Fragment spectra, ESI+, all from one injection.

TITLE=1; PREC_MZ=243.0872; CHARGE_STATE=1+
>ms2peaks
56.9652 ... 1, 86.0964 ... 2, 172.0868 ... 16 C10H10N3+ (C2HNO2 lost), 173.0902 ... 2
174.1030 ... 1, 190.0968 ... 1, 191.1073 ... 1, 198.0660 ... 2 C11H8N3O+ (CH3NO lost)
198.1853 ... 1, 200.0820 ... 3 C11H10N3O+ (HNCO lost), 216.0766 ... 15 C11H10N3O2+ (HCN lost), 217.0799 ... 2
218.0925 ... 1, 243.0872 ... 100 precursor
Assignment: Putatively lumichrome (C12H10N4O2, [M+H]+): Cc1cc2nc3[nH]c(=O)[nH]c(=O)c3nc2cc1C. (Organoheterocyclic compounds / Pteridines and derivatives). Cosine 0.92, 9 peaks. RT 2.8 min.

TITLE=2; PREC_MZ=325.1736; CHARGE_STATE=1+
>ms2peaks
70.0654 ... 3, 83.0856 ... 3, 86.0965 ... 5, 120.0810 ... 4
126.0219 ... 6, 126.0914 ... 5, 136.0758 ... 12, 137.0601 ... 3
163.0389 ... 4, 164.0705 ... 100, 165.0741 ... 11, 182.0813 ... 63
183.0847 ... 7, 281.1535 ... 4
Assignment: Not annotated. RT 2.6 min.

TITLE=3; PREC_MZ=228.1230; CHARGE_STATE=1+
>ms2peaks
69.0701 ... 4 C5H9+, 84.0444 ... 1, 96.0806 ... 1, 98.0600 ... 1
114.0550 ... 31 C5H8NO2+, 115.0584 ... 2, 126.0551 ... 16 C6H8NO2+, 127.0586 ... 1
140.0708 ... 4, 140.1071 ... 2, 164.1073 ... 1, 182.1177 ... 100 C10H16NO2+ (CH2O2 lost)
183.1211 ... 14
Assignment: Likely formula C11H17NO4 ([M+H]+, ion C11H18NO4+). Class: Carboxylic acids and derivatives. (p = 0.99). RT 2.8 min.
Ranked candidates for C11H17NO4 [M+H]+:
- 2-(2,6-dioxopiperidin-1-yl)-4-methylpentanoic acid, CC(C)CC(C(=O)O)N1C(=O)CCCC1=O: 15%
- 2-(2,6-dioxopiperidin-1-yl)-3-methylpentanoic acid, CCC(C)C(C(=O)O)N1C(=O)CCCC1=O: 14%
- 2-(2,6-dioxopiperidin-1-yl)hexanoic acid, CCCCC(C(=O)O)N1C(=O)CCCC1=O: 8%
- other: 63%

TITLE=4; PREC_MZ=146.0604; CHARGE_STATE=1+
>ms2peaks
64.9276 ... 4, 84.0444 ... 6, 84.0808 ... 28, 91.0540 ... 6 C7H7+ (C2HNO lost)
99.0439 ... 4, 100.1121 ... 11, 118.0651 ... 100 C8H8N+ (CO lost), 119.0687 ... 9
121.9662 ... 9, 122.0193 ... 12, 123.9644 ... 31, 124.0151 ... 6
130.0864 ... 14, 146.0601 ... 33 precursor
Assignment: The ion is C9H8NO+. (p = 1.00). RT 2.6 min.

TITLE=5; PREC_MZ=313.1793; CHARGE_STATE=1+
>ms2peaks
59.0495 ... 22 C3H7O+, 119.0856 ... 14 C9H11+, 120.0809 ... 10, 195.1170 ... 11 C15H15+
209.1325 ... 49 C16H17+, 210.1359 ... 10, 234.1400 ... 14 C18H18+•, 249.1634 ... 22 C19H21+ (CH2O2 + H2O lost)
251.1789 ... 11 C19H23+ (CH2O3 lost), 252.1505 ... 24 C18H20O+•, 267.1736 ... 34 C19H23O+ (CH2O2 lost), 295.1684 ... 41 C20H23O2+ (H2O lost)
296.1716 ... 10, 313.1789 ... 100 precursor
Assignment: Level 4: C20H25O3+. RT 2.4 min.

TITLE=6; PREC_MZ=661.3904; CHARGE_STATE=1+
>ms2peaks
70.0654 ... 50 C4H8N+, 72.0810 ... 24 C4H10N+, 86.0964 ... 30 C5H12N+, 120.0808 ... 45 C8H10N+
157.0970 ... 11 C7H13N2O2+, 173.0961 ... 11 C12H13O+, 185.0922 ... 17 C8H13N2O3+, 187.1114 ... 17 C13H15O+
215.1389 ... 100 C10H19N2O3+, 216.1423 ... 11, 233.1647 ... 43 C14H21N2O+, 261.1592 ... 31 C15H21N2O2+
267.1738 ... 43 C19H23O+, 302.1700 ... 26 C13H24N3O5+
Assignment: Likely formula C33H52N6O8 ([M+H]+, ion C33H53N6O8+). Class: Polypeptides. (p = 0.98). RT 2.9 min.
Ranked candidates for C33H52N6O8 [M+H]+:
- CC(C)CC(NC(=O)C(N)Cc1ccccc1)C(=O)NC(C(=O)NC(CO)C(=O)N1CCCC1C(=O)NC(C(=O)O)C(C)C)C(C)C (in silico): 14%
- other: 86%

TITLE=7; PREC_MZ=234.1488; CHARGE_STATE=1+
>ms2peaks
56.9652 ... 1, 173.0833 ... 4, 175.0991 ... 2, 176.1069 ... 1
186.0917 ... 3, 187.0981 ... 1, 188.1070 ... 8 C12H14NO+ (C2H6O lost), 189.1105 ... 1
201.1150 ... 74 C13H15NO+•, 202.1184 ... 13, 216.1382 ... 100 C14H18NO+ (H2O lost), 217.1415 ... 19
218.1172 ... 2, 234.1485 ... 10 precursor
Assignment: The ion is C14H20NO2+. Class: Indoles and derivatives. (p = 1.00). RT 2.6 min.

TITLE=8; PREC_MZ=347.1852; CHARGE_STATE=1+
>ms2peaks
59.0495 ... 21 C3H7O+, 203.1101 ... 21, 209.1325 ... 24 C16H17+, 225.1273 ... 37 C16H17O+
265.1580 ... 20 C19H21O+ (CH6O4 lost), 267.1737 ... 35 C19H23O+ (CH4O4 lost), 283.1684 ... 100 C19H23O2+ (CH2O2 + H2O lost), 284.1717 ... 24
289.1789 ... 19 C18H25O3+ (C2H2O2 lost), 295.1685 ... 29, 313.1788 ... 71, 329.1743 ... 66 C20H25O4+ (H2O lost)
331.1896 ... 48, 347.1859 ... 16 precursor
Assignment: The ion is C20H27O5+. (p = 1.00). RT 2.9 min.

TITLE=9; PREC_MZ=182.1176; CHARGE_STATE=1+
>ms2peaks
69.0701 ... 26 C5H9+, 84.0444 ... 17 C4H6NO+ (C6H10O lost), 98.0600 ... 17 C5H8NO+ (C5H8O lost), 113.9638 ... 55
114.0550 ... 91 C5H8NO2+ (C5H8 lost), 126.0551 ... 100 C6H8NO2+ (C4H8 lost), 131.9744 ... 26, 136.0758 ... 26 C8H10NO+ (C2H6O lost)
140.0708 ... 30 C7H10NO2+ (C3H6 lost), 159.9694 ... 12, 164.0706 ... 25, 168.0391 ... 23
177.0449 ... 14, 182.1178 ... 75 precursor
Assignment: Likely formula C10H15NO2 ([M+H]+, ion C10H16NO2+). (p = 0.90). RT 2.8 min.

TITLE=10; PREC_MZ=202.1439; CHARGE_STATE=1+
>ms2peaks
57.0703 ... 21 C4H9+, 71.0500 ... 4, 72.0810 ... 100 C4H10N+, 73.0849 ... 4
84.0453 ... 4, 85.0648 ... 17 C5H9O+, 86.0964 ... 31 C5H12N+, 118.0863 ... 56 C5H12NO2+ (C5H8O lost)
119.0905 ... 3, 126.0550 ... 8, 132.1020 ... 17 C6H14NO2+ (C4H6O lost), 138.0552 ... 5
156.1403 ... 8, 170.1149 ... 3
Assignment: Likely formula C10H19NO3 ([M+H]+, ion C10H20NO3+). Class: Carboxylic acids and derivatives. (p = 0.97). RT 2.9 min.

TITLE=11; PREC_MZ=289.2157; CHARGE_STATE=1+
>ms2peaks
81.0700 ... 100 C6H9+, 95.0854 ... 71 C7H11+, 107.0855 ... 46 C8H11+, 131.0874 ... 50
133.1029 ... 43, 145.1016 ... 44 C11H13+, 159.1166 ... 42 C12H15+, 166.0861 ... 54
227.1434 ... 63 C16H19O+ (C3H10O lost), 243.1374 ... 58, 245.1574 ... 55, 253.1947 ... 91 C19H25+ (2 H2O lost)
271.2094 ... 90, 289.2153 ... 65 precursor
Assignment: The ion is C19H29O2+. Class: Steroids and steroid derivatives. (p = 1.00). RT 2.9 min.
Ranked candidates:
- Dehydroepiandrosterone, CC12CCC3C(CC=C4CC(O)CCC43C)C1CCC2=O as [M+H]+: 43%
- CC12CCC3C(CCC4=CCC(O)CC43C)C1CCC2=O as [M+H]+: 11%
- beta-AET, CC12CCC(O)CC1=CC(O)C1C2CCC2(C)C(O)CCC12 as [M+H-H2O]+: 6%
- other: 40%

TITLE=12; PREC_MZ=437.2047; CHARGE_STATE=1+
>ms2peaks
70.0654 ... 7 C4H8N+, 72.0809 ... 5 C4H10N+, 86.0964 ... 11 C5H12N+, 90.0557 ... 3 C3H8NO2+
110.0719 ... 2, 116.0720 ... 4, 120.0810 ... 4 C8H10N+, 126.0236 ... 4
136.0774 ... 3, 137.0611 ... 1, 149.0253 ... 3, 180.1018 ... 9 C10H14NO2+
303.1756 ... 3 C22H23O+, 437.2045 ... 100 precursor
Assignment: Likely formula C23H30N2O5 ([M+Na]+, ion C23H30N2NaO5+). Class: Phenols. Another ion of the same compound would help confirm this. (p = 0.93). RT 2.8 min.

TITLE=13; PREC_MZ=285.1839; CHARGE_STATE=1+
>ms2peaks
81.0700 ... 34 C6H9+, 95.0855 ... 45 C7H11+, 119.0855 ... 22 C9H11+, 121.0649 ... 65 C8H9O+
138.0915 ... 23, 171.0804 ... 93 C12H11O+, 173.0962 ... 59 C12H13O+, 185.0966 ... 24 C13H13O+
187.1120 ... 83 C13H15O+ (C6H10O lost), 211.1122 ... 52 C15H15O+ (C4H10O lost), 213.1276 ... 47 C15H17O+ (C4H8O lost), 267.1740 ... 100 C19H23O+ (H2O lost)
268.1815 ... 23 C19H24O+•, 285.1845 ... 52 precursor
Assignment: The ion is best explained as C19H25O2+. RT 2.8 min.

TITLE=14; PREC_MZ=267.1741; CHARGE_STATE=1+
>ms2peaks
95.0854 ... 11 C7H11+, 133.1013 ... 11 C10H13+, 143.0856 ... 29 C11H11+, 145.1013 ... 7 C11H13+
161.0959 ... 8 C11H13O+, 173.0961 ... 33 C12H13O+ (C7H10 lost), 187.1118 ... 16 C13H15O+ (C6H8 lost), 197.0963 ... 11 C14H13O+ (C5H10 lost)
199.1119 ... 10 C14H15O+ (C5H8 lost), 209.1326 ... 9 C16H17+ (C3H6O lost), 211.1117 ... 22 C15H15O+ (C4H8 lost), 225.1272 ... 9 C16H17O+ (C3H6 lost)
238.1713 ... 6 C18H22+•, 267.1738 ... 100 precursor
Assignment: The ion is C19H23O+. (p = 0.99). RT 2.8 min.

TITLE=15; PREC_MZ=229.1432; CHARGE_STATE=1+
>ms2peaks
81.0699 ... 24 C6H9+, 91.0542 ... 11 C7H7+, 97.0648 ... 7 C6H9O+, 105.0698 ... 17 C8H9+
119.0856 ... 16 C9H11+, 121.1012 ... 12 C9H13+, 123.1168 ... 23 C9H15+, 147.1169 ... 100 C11H15+ (CH6O4 lost)
148.1201 ... 14, 157.1011 ... 17 C12H13+ (H8O4 lost), 165.1273 ... 44 C11H17O+ (CH2O2 + H2O lost), 175.1117 ... 23 C12H15O+ (3 H2O lost)
193.1224 ... 10 C12H17O2+ (2 H2O lost), 229.1431 ... 96 precursor
Assignment: The ion is C12H21O4+. (p = 1.00). RT 2.9 min.

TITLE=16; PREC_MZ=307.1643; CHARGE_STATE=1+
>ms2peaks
124.0758 ... 3, 126.0219 ... 4, 126.0914 ... 5 C7H12NO+, 136.0759 ... 12 C8H10NO+
138.0915 ... 32 C8H12NO+, 139.0950 ... 3, 152.0705 ... 17 C8H10NO2+, 164.0704 ... 100 C9H10NO2+
165.0741 ... 12, 170.0810 ... 5 C8H12NO3+, 182.0813 ... 26 C9H12NO3+, 183.0846 ... 3
289.1535 ... 3, 307.1640 ... 4 precursor
Assignment: The ion is C16H23N2O4+. (p = 0.99). RT 2.6 min.

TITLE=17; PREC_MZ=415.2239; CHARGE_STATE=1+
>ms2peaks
70.0653 ... 16 C4H8N+, 72.0810 ... 94 C4H10N+, 86.0964 ... 17 C5H12N+, 107.0490 ... 25 C7H7O+
137.0598 ... 42 C8H9O2+, 179.0702 ... 11 C10H11O3+, 220.1330 ... 100 C13H18NO2+, 221.1364 ... 16
237.1594 ... 69 C13H21N2O2+, 250.1431 ... 79 C14H20NO3+, 251.1466 ... 13, 267.1696 ... 55 C14H23N2O3+
268.1730 ... 10, 415.2227 ... 43 precursor
Assignment: Likely formula C23H30N2O5 ([M+H]+, ion C23H31N2O5+). Class: Phenols. (p = 0.99). RT 2.8 min.
Ranked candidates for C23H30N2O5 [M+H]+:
- COc1cc(CCC(=O)NCCCCNC(=O)CCc2ccc(O)cc2)ccc1O (in silico): 21%
- other: 79%

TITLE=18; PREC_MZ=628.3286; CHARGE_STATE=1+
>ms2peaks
70.0654 ... 100 C4H8N+, 72.0810 ... 17 C4H10N+, 86.0965 ... 29 C5H12N+, 127.0866 ... 14 C6H11N2O+
155.0815 ... 43 C7H11N2O2+, 186.1238 ... 20 C8H16N3O2+, 187.0717 ... 15, 197.1288 ... 11 C10H17N2O2+
227.1027 ... 10, 243.1336 ... 16, 284.1233 ... 36 C12H18N3O5+, 285.1323 ... 8
415.2189 ... 73 C18H31N4O7+, 416.2213 ... 15
Assignment: Likely formula C27H45N7O10 ([M+H]+, ion C27H46N7O10+). Class: Carboxylic acids and derivatives. (p = 0.92). RT 2.3 min.

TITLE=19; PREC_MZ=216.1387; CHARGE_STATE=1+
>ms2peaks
56.9652 ... 6, 72.0809 ... 2, 111.0444 ... 1, 155.0702 ... 2
173.0830 ... 6, 175.0993 ... 2, 186.0917 ... 3, 187.0983 ... 2
188.1072 ... 12 C12H14NO+ (C2H4 lost), 189.1106 ... 2, 201.1150 ... 89 C13H15NO+•, 202.1184 ... 14
216.1382 ... 100 precursor
Assignment: Likely formula C14H17NO ([M+H]+, ion C14H18NO+). (p = 0.90). RT 2.6 min.
Ranked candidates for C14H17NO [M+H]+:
- 6-methoxy-4a-methyl-1,2,3,4-tetrahydrocarbazole, COc1ccc2c(c1)C1(C)CCCCC1=N2: 6%
- 7-methoxy-9-methyl-1,2,3,4-tetrahydrocarbazole, COc1ccc2c3c(n(C)c2c1)CCCC3: 5%
- 8-methoxy-5-methyl-2,3,4,9-tetrahydro-1H-carbazole, COc1ccc(C)c2c3c([nH]c12)CCCC3: 5%
- COc1cc2c3c(c1)c(C)c(C)n3CCC2: 4%
- 8-methoxy-9-methyl-1,2,3,4-tetrahydrocarbazole, COc1cccc2c3c(n(C)c12)CCCC3: 4%
- other: 76%

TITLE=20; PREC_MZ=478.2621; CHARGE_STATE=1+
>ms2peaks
86.0965 ... 15 C5H12N+, 119.0857 ... 9 C9H11+, 126.0220 ... 100 C2H8NO3S+, 159.1168 ... 9 C12H15+
180.1019 ... 12 C10H14NO2+, 208.0639 ... 29 C7H14NO4S+, 211.1484 ... 8 C16H19+, 225.1637 ... 10 C17H21+
229.1584 ... 16 C16H21O+, 243.1738 ... 19 C17H23O+, 335.2361 ... 26 C24H31O+, 353.2471 ... 37 C24H33O2+
354.2498 ... 10, 478.2626 ... 34 precursor
Assignment: The ion is C26H40NO5S+. Class: Steroids and steroid derivatives. May be an in-source fragment. (p = 0.99). RT 2.9 min.

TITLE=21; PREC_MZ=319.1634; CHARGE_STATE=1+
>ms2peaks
86.0965 ... 11 C5H12N+, 124.0758 ... 23 C7H10NO+, 126.0221 ... 10, 150.0912 ... 21 C9H12NO+
178.0862 ... 13 C10H12NO2+, 195.0892 ... 21 C10H13NO3+•, 196.0968 ... 13 C10H14NO3+, 246.1398 ... 13
257.1644 ... 53 C16H21N2O+ (CH2O3 lost), 258.1682 ... 13, 283.1432 ... 15 C17H19N2O2+ (2 H2O lost), 301.1533 ... 71 C17H21N2O3+ (H2O lost)
302.1610 ... 14 C17H22N2O3+•, 319.1643 ... 100 precursor
Assignment: Likely formula C17H22N2O4 ([M+H]+, ion C17H23N2O4+). (p = 0.91). RT 2.6 min.

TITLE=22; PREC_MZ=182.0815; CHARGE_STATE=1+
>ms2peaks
72.9373 ... 3, 95.0490 ... 4, 95.0855 ... 3, 113.9637 ... 23
119.0855 ... 3, 123.0440 ... 4, 131.9743 ... 11, 136.0759 ... 85 C8H10NO+ (CH2O2 lost)
137.0793 ... 8, 137.0953 ... 3, 141.9585 ... 4, 159.9687 ... 6
164.0704 ... 100 C9H10NO2+ (H2O lost), 165.0742 ... 12
Assignment: Likely formula C9H11NO3 ([M+H]+, ion C9H12NO3+). (p = 0.90). RT 2.4 min.

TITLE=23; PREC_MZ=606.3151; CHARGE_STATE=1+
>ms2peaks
70.0654 ... 61 C4H8N+, 72.0810 ... 12 C4H10N+, 86.0965 ... 10 C5H12N+, 120.0823 ... 4
136.0776 ... 22, 169.1358 ... 5, 197.1289 ... 5 C10H17N2O2+, 215.1094 ... 4
215.1389 ... 100 C10H19N2O3+, 216.1456 ... 14 C8H18N5O2+, 265.1180 ... 14 C13H17N2O4+, 293.1128 ... 19 C14H17N2O5+
294.1200 ... 4, 314.2059 ... 5 C15H28N3O4+
Assignment: The ion is C29H44N5O9+. Class: Polypeptides. (p = 0.98). RT 2.4 min.

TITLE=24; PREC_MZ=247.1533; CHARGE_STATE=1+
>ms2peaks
81.0699 ... 15 C6H9+, 91.0541 ... 9 C7H7+, 105.0699 ... 10 C8H9+, 119.0855 ... 12 C9H11+
121.1011 ... 9 C9H13+, 123.1168 ... 13 C9H15+, 147.1168 ... 74 C11H15+, 148.1201 ... 11
157.1011 ... 13 C12H13+ (H10O5 lost), 165.1273 ... 36 C11H17O+ (CH6O4 lost), 175.1117 ... 21 C12H15O+ (H8O4 lost), 193.1225 ... 15 C12H17O2+ (3 H2O lost)
229.1431 ... 100 C12H21O4+ (H2O lost), 230.1465 ... 16
Assignment: Likely formula C12H22O5 ([M+H]+, ion C12H23O5+). (p = 0.99). RT 2.9 min.
Ranked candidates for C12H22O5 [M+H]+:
- 3-hydroxydodecanedioic acid, O=C(O)CCCCCCCCC(O)CC(=O)O: 43%
- 6-hydroxydodecanedioic acid, O=C(O)CCCCCC(O)CCCCC(=O)O: 8%
- 5-hydroxydodecanedioic acid, O=C(O)CCCCCCC(O)CCCC(=O)O: 5%
- other: 44%

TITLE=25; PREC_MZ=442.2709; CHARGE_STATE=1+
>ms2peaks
70.0654 ... 5 C4H8N+, 72.0810 ... 52 C4H10N+, 86.0964 ... 7 C5H12N+, 107.0491 ... 12 C7H7O+
149.0597 ... 6 C9H9O2+, 205.1336 ... 18 C12H17N2O+, 206.1177 ... 100 C12H16NO2+, 207.1211 ... 14
220.1330 ... 8 C13H18NO2+, 276.2061 ... 7 C16H26N3O+, 277.1884 ... 7, 294.2163 ... 5 C16H28N3O2+
425.2428 ... 6 C25H33N2O4+ (NH3 lost), 442.2701 ... 47 precursor
Assignment: Likely formula C25H35N3O4 ([M+H]+, ion C25H36N3O4+). (p = 0.96). RT 2.3 min.
Ranked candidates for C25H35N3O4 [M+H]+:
- NCCCCN(CCCNC(=O)CCc1ccc(O)cc1)C(=O)CCc1ccc(O)cc1 (in silico): 17%
- O=C(CCc1ccc(O)cc1)NCCCCNCCCNC(=O)CCc1ccc(O)cc1 (in silico): 3%
- other: 80%

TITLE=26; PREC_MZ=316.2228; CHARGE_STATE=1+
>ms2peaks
70.0654 ... 8 C4H8N+, 72.0810 ... 4, 86.0964 ... 100 C5H12N+, 87.0996 ... 4
120.0807 ... 4 C8H10N+, 132.1020 ... 8 C6H14NO2+, 157.1334 ... 66 C8H17N2O+, 158.1372 ... 6
185.1285 ... 24 C9H17N2O2+, 186.1321 ... 3, 188.0707 ... 11, 205.0973 ... 9
234.1485 ... 18 C14H20NO2+ (CH10N2O2 lost), 235.1515 ... 4
Assignment: Likely formula C15H29N3O4 ([M+H]+, ion C15H30N3O4+). (p = 0.97). RT 2.3 min.
Ranked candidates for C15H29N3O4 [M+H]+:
- Ala-Ile-Ile, CCC(C)C(NC(=O)C(NC(=O)C(C)N)C(C)CC)C(=O)O: 8%
- Ala-Ile-Leu, CCC(C)C(NC(=O)C(C)N)C(=O)NC(CC(C)C)C(=O)O: 6%
- Ala-Leu-Ile, CCC(C)C(NC(=O)C(CC(C)C)NC(=O)C(C)N)C(=O)O: 5%
- Ala-Leu-Leu, CC(C)CC(NC(=O)C(CC(C)C)NC(=O)C(C)N)C(=O)O: 3%
- other: 78%

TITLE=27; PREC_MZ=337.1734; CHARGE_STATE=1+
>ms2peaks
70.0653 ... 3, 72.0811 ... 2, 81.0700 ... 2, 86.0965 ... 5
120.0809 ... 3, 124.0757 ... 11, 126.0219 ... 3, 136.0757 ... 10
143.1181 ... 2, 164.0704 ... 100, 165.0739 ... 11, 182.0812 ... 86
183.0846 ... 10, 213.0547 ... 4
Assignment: No confident match or formula. RT 2.7 min.

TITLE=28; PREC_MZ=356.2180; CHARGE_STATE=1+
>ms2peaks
70.0654 ... 17 C4H8N+, 72.0810 ... 73 C4H10N+, 86.0964 ... 66 C5H12N+, 116.0706 ... 100 C5H10NO2+
117.0742 ... 6, 124.0756 ... 3, 126.0222 ... 5, 137.0599 ... 24 C8H9O2+
187.1480 ... 4, 199.1806 ... 31 C11H23N2O+, 227.1752 ... 13 C12H23N2O2+, 241.1552 ... 3
245.1858 ... 5 C12H25N2O3+, 250.1536 ... 3
Assignment: Likely formula C17H29N3O5 ([M+H]+, ion C17H30N3O5+). Class: Carboxylic acids and derivatives. (p = 0.97). RT 2.7 min.
Ranked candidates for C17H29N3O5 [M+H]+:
- CC(C)CC(NC=O)C(=O)NC(C(=O)N1CCCC1C(=O)O)C(C)C (in silico): 6%
- CCC(C)C(NC=O)C(=O)NC(C(=O)N1CCCC1C(=O)O)C(C)C (in silico): 4%
- other: 90%

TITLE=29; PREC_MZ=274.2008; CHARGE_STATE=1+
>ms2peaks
57.0703 ... 11 C4H9+, 71.0857 ... 14 C5H11+, 72.0811 ... 3 C4H10N+, 84.0444 ... 6 C4H6NO+
102.0549 ... 34 C4H8NO2+, 107.0491 ... 3, 116.0706 ... 56 C5H10NO2+, 117.0741 ... 3
147.0806 ... 3, 162.0760 ... 12 C6H12NO4+, 214.1802 ... 77 C12H24NO2+ (C2H4O2 lost), 215.1835 ... 12
229.1589 ... 2, 274.2007 ... 100 precursor
Assignment: Likely formula C14H27NO4 ([M+H]+, ion C14H28NO4+). Class: Carboxylic acids and derivatives. (p = 0.89). RT 2.7 min.

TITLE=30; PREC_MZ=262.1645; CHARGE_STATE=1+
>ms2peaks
56.9656 ... 6, 70.0654 ... 74 C4H8N+, 72.0810 ... 21 C4H10N+, 81.0706 ... 6 C6H9+
84.0813 ... 9 C5H10N+, 86.0964 ... 23 C5H12N+, 93.0705 ... 6 C7H9+, 107.0501 ... 6 C7H7O+
110.0723 ... 6, 116.0706 ... 100 C5H10NO2+, 120.0808 ... 87 C8H10N+, 121.1023 ... 7 C9H13+
126.0220 ... 24, 145.1026 ... 10
Assignment: The ion is C12H24NO5+. Class: Carboxylic acids and derivatives. (p = 0.96). RT 2.4 min.

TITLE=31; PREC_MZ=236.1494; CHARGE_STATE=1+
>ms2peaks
56.9657 ... 8, 67.0544 ... 11 C5H7+, 69.0706 ... 8 C5H9+, 81.0707 ... 8 C6H9+
86.0971 ... 8, 93.0707 ... 6 C7H9+, 95.0863 ... 9 C7H11+, 109.1012 ... 26 C8H13+
124.0757 ... 16, 155.1066 ... 38 C9H15O2+ (CH7NO3 lost), 173.1174 ... 100 C9H17O3+ (CH5NO2 lost), 174.1231 ... 13
201.1151 ... 8, 213.9257 ... 10
Assignment: Likely formula C10H18O5 ([M+NH4]+, ion C10H22NO5+). (p = 0.97). RT 2.5 min.
Ranked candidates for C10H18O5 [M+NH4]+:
- 2-Hydroxydecanedioic acid, O=C(O)CCCCCCCC(O)C(=O)O: 24%
- other: 76%

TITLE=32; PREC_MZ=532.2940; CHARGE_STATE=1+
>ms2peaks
70.0653 ... 7 C4H8N+, 86.0964 ... 11 C5H12N+, 95.0864 ... 4 C7H11+, 108.0125 ... 4 C2H6NO2S+
126.0220 ... 100 C2H8NO3S+, 159.1168 ... 4 C12H15+, 208.0639 ... 9 C7H14NO4S+, 211.1477 ... 5 C16H19+
335.2356 ... 13 C24H31O+, 353.2465 ... 8 C24H33O2+, 371.2579 ... 4, 460.2516 ... 9 C26H38NO4S+ (H8O4 lost)
478.2628 ... 9 C26H40NO5S+ (3 H2O lost), 496.2726 ... 7 C26H42NO6S+ (2 H2O lost)
Assignment: Likely formula C26H45NO8S ([M+H]+, ion C26H46NO8S+). Class: Steroids and steroid derivatives. (p = 0.92). RT 2.6 min.
Ranked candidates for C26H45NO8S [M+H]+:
- CC(CCC(=O)NCCS(=O)(=O)O)C1CCC2(O)C3C(O)CC4CC(O)CC(O)C4(C)C3CCC12C: 4%
- CC(CCC(=O)NCCS(=O)(=O)O)C1CCC2C3C(O)C(O)C4CC(O)CCC4(C)C3CC(O)C12C (in silico): 3%
- CC(CCC(=O)NCCS(=O)(=O)O)C1C(O)CC2C3C(O)C(O)C4CC(O)CCC4(C)C3CCC21C (in silico): 3%
- other: 90%

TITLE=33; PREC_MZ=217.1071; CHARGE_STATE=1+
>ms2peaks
55.0547 ... 7 C4H7+, 83.0492 ... 14 C5H7O+, 89.0596 ... 15 C4H9O2+, 101.0597 ... 16 C5H9O2+
111.0441 ... 61 C6H7O2+, 112.0474 ... 5, 127.0754 ... 5 C7H11O2+ (C3H6O3 lost), 129.0547 ... 25 C6H9O3+ (C4H8O2 lost)
155.0703 ... 100 C8H11O3+ (C2H6O2 lost), 156.0737 ... 11, 173.0809 ... 95 C8H13O4+ (C2H4O lost), 174.0842 ... 10
199.0965 ... 10 C10H15O4+ (H2O lost), 217.1068 ... 70 precursor
Assignment: The ion is C10H17O5+. (p = 0.99). RT 2.4 min.

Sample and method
Sample origin: Mus musculus
Instrument: Q-Exactive
Preparation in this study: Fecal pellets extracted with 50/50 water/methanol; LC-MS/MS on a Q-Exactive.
Latitude and longitude as deposited: 32.84 N, 117.26 W
Setting: In chamber
Medium: high-fat diet
Genotype: LDLR knockout
Time: collection 7
Extract: 50/50 water/methanol
Cage: 5
Material: feces
Treatment: intermittent hypoxia (IHH)
Dose: 6 weeks
Dataset: Mouse Fecal Metabolites
Accession: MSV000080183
